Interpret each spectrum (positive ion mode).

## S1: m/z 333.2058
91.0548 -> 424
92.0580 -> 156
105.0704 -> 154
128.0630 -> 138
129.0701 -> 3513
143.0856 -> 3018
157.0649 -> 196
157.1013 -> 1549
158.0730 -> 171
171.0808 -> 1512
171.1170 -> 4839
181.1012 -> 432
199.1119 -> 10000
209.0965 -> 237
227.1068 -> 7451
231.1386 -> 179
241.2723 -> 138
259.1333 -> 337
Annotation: C20H29O4+; most likely C20H28O4 as [M+H]+. No structure assigned. Estimated probability 0.94. RT = 10.7 min.
Peak assignments: 91.0548 = C7H7+; 129.0701 = C10H9+; 143.0856 = C11H11+; 157.1013 = C12H13+; 171.0808 = C12H11O+; 171.1170 = C13H15+; 181.1012 = C14H13+; 199.1119 = C14H15O+

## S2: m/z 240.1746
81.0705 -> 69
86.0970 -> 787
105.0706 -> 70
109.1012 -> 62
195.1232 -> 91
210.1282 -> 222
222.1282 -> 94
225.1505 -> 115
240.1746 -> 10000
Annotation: Ion formula C17H22N+; adduct and structure open. Estimated probability 0.99. RT = 10.7 min.
Peak assignments: 81.0705 = C6H9+; 86.0970 = C5H12N+; 105.0706 = C8H9+; 109.1012 = C8H13+; 210.1282 = C15H16N+; 240.1746 = C17H22N+ precursor

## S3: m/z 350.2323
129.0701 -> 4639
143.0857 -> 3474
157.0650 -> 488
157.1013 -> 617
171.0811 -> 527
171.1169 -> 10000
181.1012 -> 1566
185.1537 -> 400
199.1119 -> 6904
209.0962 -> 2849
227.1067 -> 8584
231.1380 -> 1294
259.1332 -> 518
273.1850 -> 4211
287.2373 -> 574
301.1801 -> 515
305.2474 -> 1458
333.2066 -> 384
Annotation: C20H32NO4+; most likely C20H28O4 as [M+NH4]+. No structure assigned. Estimated probability 0.98. RT = 10.7 min.
Peak assignments: 129.0701 = C10H9+; 143.0857 = C11H11+; 157.0650 = C11H9O+; 157.1013 = C12H13+; 171.0811 = C12H11O+; 171.1169 = C13H15+; 181.1012 = C14H13+; 185.1537 = C11H21O2+; 231.1380 = C15H19O2+; 273.1850 = C18H25O2+; 301.1801 = C19H25O3+

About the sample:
Source given for the study: environmental samples
Mass spectrometer: Q Exactive
This injection: setting: surface seawater, pier; material: seawater dissolved organic matter; method: acidic mobile phase
Project: 2D-DOM I
MassIVE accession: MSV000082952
